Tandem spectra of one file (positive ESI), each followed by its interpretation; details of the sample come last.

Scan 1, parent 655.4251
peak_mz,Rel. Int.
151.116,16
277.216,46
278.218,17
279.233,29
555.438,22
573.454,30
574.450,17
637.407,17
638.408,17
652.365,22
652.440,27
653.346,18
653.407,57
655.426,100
No confident match or formula. Retention 6.4 min.

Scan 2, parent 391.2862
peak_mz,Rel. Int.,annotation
147.118,11,C11H15+
161.131,13,C12H17+
185.136,11,
201.163,12,C15H21+
309.258,14,C23H33+
327.272,31,
337.254,16,C24H33O+
353.252,21,
355.264,69,C24H35O2+
356.271,24,
373.276,100,C24H37O3+
374.275,18,
389.267,35,
391.286,48,precursor
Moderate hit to 12-Ketolithocholic acid, CC(CCC(=O)O)C1CCC2C3CCC4CC(O)CCC4(C)C3CC(=O)C12C; C24H38O4 as [M+H]+. The formula is firmer than the structure. Class: Steroids and steroid derivatives. Retention 5.9 min.

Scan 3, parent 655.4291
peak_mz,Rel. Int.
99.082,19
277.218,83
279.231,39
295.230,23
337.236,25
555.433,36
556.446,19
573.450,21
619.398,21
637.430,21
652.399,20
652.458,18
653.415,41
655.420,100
Not annotated. Retention 6.5 min.

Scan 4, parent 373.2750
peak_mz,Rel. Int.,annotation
119.084,21,C9H11+
135.119,18,
145.102,18,C11H13+
159.118,14,C12H15+
161.131,16,
213.166,14,
327.267,37,C23H35O+
337.230,14,
337.253,20,C24H33O+
355.267,100,C24H35O2+
356.271,23,
357.276,28,
371.258,15,
373.273,83,precursor
Composition C24H37O3+; not identified further. Class: Steroids and steroid derivatives. Retention 5.8 min.

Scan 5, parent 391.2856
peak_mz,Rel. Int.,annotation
133.102,8,C10H13+
145.101,8,C11H13+
147.118,7,C11H15+
161.135,5,
199.150,5,C15H19+
213.163,10,C16H21+
227.181,5,C17H23+
337.253,5,C24H33O+
355.265,100,C24H35O2+
356.269,16,
373.275,42,C24H37O3+
374.280,5,
389.268,5,
391.286,11,precursor
Composition C24H39O4+; not identified further. Class: Steroids and steroid derivatives. Retention 5.6 min.

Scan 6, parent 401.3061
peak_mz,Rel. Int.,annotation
133.102,9,C10H13+
135.117,11,C10H15+
149.132,9,C11H17+
159.119,12,
161.134,15,
241.195,10,C18H25+
337.256,27,C24H33O+
338.258,10,
355.262,26,C24H35O2+
371.300,14,
383.297,87,C26H39O2+
384.301,24,
399.333,9,
401.307,100,precursor
Composition C26H41O3+; not identified further. Class: Steroids and steroid derivatives. Retention 6.6 min.

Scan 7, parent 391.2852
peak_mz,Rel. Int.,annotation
147.117,23,C11H15+
159.118,22,C12H15+
215.178,27,C16H23+
233.153,17,C15H21O2+
309.261,21,C23H33+
327.272,44,
353.253,31,
354.255,20,
355.264,93,C24H35O2+
371.259,34,
373.274,100,C24H37O3+
374.280,21,
389.271,64,
391.281,52,precursor
Composition C24H39O4+; not identified further. Class: Steroids and steroid derivatives. Retention 5.9 min.

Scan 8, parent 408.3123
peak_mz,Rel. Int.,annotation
145.101,10,
199.149,8,
201.167,8,
309.258,41,C23H33+
310.261,17,
337.254,17,C24H33O+
338.255,7,
355.263,61,C24H35O2+
356.269,29,
373.275,91,C24H37O3+
374.277,10,
389.268,8,
391.286,100,C24H39O4+
392.287,24,
Formula C24H38O4, ion [M+NH4]+. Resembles 12-Ketolithocholic acid (OC(=O)CCC(C)C1CCC2C3CCC4CC(O)CCC4(C)C3CC(=O)C12C) but not peak for peak; possibly an isomer. (Lipids and lipid-like molecules > Steroids and steroid derivatives). Retention 6.3 min.

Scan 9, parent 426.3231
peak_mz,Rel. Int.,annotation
147.118,3,C11H15+
159.117,3,C12H15+
161.134,3,C12H17+
199.148,4,C15H19+
213.165,6,C16H21+
245.155,5,
261.187,3,
337.253,5,C24H33O+
355.264,100,C24H35O2+
356.269,20,
373.275,56,C24H37O3+
374.279,15,
391.285,6,C24H39O4+
426.324,21,precursor
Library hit: cholic acid; C24H40O5; [M+NH4]+; CC(CCC(=O)O)C1CCC2C3C(O)CC4CC(O)CCC4(C)C3CC(O)C12C. Class: Lipids and lipid-like molecules / Steroids and steroid derivatives. Retention 5.6 min.

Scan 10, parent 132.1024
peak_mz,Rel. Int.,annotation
86.096,100,C5H12N+
87.092,5,
113.964,10,
117.044,6,
132.102,92,precursor
Likely formula C6H13NO2 ([M+H]+, ion C6H14NO2+). Class: Carboxylic acids and derivatives. Retention 5.9 min.
Possible structures for C6H13NO2 [M+H]+ (probability): Isoleucine, CCC(C)C(N)C(=O)O (0.30) | Leucine, CC(C)CC(N)C(=O)O (0.04) | not listed (0.66)

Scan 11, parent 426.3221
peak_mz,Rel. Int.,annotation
213.169,6,
227.181,4,C17H23+
239.182,4,
245.157,6,
337.249,5,C24H33O+
355.264,100,C24H35O2+
356.270,26,
357.271,6,
373.276,84,C24H37O3+
374.278,19,
391.288,8,C24H39O4+
392.291,5,
424.270,4,
426.324,35,precursor
Putatively cholic acid (C24H40O5, [M+NH4]+): CC(CCC(=O)O)C1CCC2C3C(O)CC4CC(O)CCC4(C)C3CC(O)C12C No standard was run, so an isomer is possible. Belongs to Steroids and steroid derivatives. Retention 5.7 min.

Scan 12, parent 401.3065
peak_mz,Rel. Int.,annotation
119.087,9,C9H11+
133.102,10,C10H13+
135.118,9,C10H15+
145.102,11,C11H13+
147.116,10,C11H15+
159.116,15,C12H15+
161.134,12,C12H17+
177.128,12,C12H17O+
337.254,30,C24H33O+
355.264,23,C24H35O2+
371.295,10,C25H39O2+
383.296,100,C26H39O2+
384.299,33,
401.305,82,precursor
Composition C26H41O3+; not identified further. Class: Steroids and steroid derivatives. Retention 6.5 min.

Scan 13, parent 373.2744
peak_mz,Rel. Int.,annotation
145.102,32,C11H13+
147.115,18,C11H15+
195.138,25,C12H19O2+
201.149,19,C11H21O3+
211.151,14,
215.180,13,C16H23+
241.178,25,C14H25O3+
309.256,50,C23H33+
323.261,26,C20H35O3+
337.251,29,C24H33O+
355.263,100,C24H35O2+
357.279,90,
371.259,13,
373.277,61,precursor
Composition C24H37O3+; not identified further. Class: Steroids and steroid derivatives. Retention 6.3 min.

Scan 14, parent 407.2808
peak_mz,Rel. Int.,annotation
133.101,9,C10H13+
145.104,7,
147.117,11,C11H15+
163.114,8,
235.169,7,C15H23O2+
239.179,7,
335.235,11,C24H31O+
343.262,12,C23H35O2+
353.247,40,C24H33O2+
354.259,11,
355.258,8,
371.257,28,C24H35O3+
389.270,16,C24H37O4+
407.282,100,precursor
Composition C24H39O5+; not identified further. Retention 5.7 min.

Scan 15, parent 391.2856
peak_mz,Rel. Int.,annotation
133.102,6,C10H13+
145.103,6,C11H13+
147.117,8,C11H15+
159.118,5,C12H15+
161.134,11,C12H17+
213.164,12,C16H21+
245.154,7,C16H21O2+
337.252,8,C24H33O+
355.265,100,C24H35O2+
356.269,22,
373.276,42,C24H37O3+
374.279,10,
389.269,7,
391.286,14,precursor
Composition C24H39O4+; not identified further. Class: Steroids and steroid derivatives. Retention 5.6 min.

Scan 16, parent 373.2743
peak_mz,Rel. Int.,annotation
145.100,33,C11H13+
201.153,24,
277.214,16,C18H29O2+
309.257,54,C23H33+
323.258,32,C20H35O3+
337.248,21,
339.258,14,
353.245,14,
355.264,100,C24H35O2+
356.268,36,
357.277,61,
358.282,22,
371.262,27,
373.276,75,precursor
Composition C24H37O3+; not identified further. Class: Steroids and steroid derivatives. Retention 6.3 min.

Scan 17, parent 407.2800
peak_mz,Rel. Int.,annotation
95.086,9,C7H11+
135.119,8,
171.117,9,C13H15+
195.141,7,
277.220,7,
335.239,9,C24H31O+
343.262,11,C23H35O2+
353.251,29,C24H33O2+
369.244,11,
371.259,22,C24H35O3+
387.256,7,
389.264,18,C24H37O4+
405.167,10,
407.280,100,precursor
Composition C24H39O5+; not identified further. Class: Steroids and steroid derivatives. Retention 5.7 min.

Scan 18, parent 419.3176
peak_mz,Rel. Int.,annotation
129.089,15,
131.086,14,C10H11+
133.103,23,C10H13+
147.118,14,C11H15+
149.134,11,C11H17+
159.117,18,C12H15+
161.132,17,C12H17+
309.260,11,C23H33+
337.252,34,C24H33O+
355.261,34,C24H35O2+
383.295,100,C26H39O2+
384.292,20,
401.307,72,C26H41O3+
402.310,11,
Composition C26H43O4+; not identified further. Class: Steroids and steroid derivatives. Retention 6.5 min.

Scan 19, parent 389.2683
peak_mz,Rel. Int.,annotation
97.065,6,C6H9O+
147.118,6,C11H15+
157.102,6,C12H13+
159.118,5,C12H15+
185.132,6,C14H17+
199.150,5,
327.266,5,C23H35O+
335.237,9,C24H31O+
353.246,21,C24H33O2+
354.254,5,
355.263,21,
371.257,29,C24H35O3+
373.274,22,
389.268,100,precursor
Composition C24H37O4+; not identified further. Class: Steroids and steroid derivatives. Retention 6.0 min.

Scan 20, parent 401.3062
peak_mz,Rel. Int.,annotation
135.118,11,C10H15+
147.118,11,C11H15+
159.118,12,C12H15+
161.137,6,
173.135,11,
227.143,6,C16H19O+
319.242,8,C24H31+
337.254,25,C24H33O+
338.255,8,
355.265,24,C24H35O2+
371.298,7,C25H39O2+
383.295,92,C26H39O2+
384.300,24,
401.307,100,precursor
Composition C26H41O3+; not identified further. Class: Steroids and steroid derivatives. Retention 6.5 min.

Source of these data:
Source: Mus musculus
Acquired on: maXis
Health: NASH, obesity, CD8KO
Genotype: Cd8a knockout
Time: 6 months
Material: feces
Extract: ethanol-water (9:1)
Antibiotics: none
Treatment: high-fat diet
Method: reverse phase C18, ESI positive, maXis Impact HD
Strain: C57Bl/6
Dataset: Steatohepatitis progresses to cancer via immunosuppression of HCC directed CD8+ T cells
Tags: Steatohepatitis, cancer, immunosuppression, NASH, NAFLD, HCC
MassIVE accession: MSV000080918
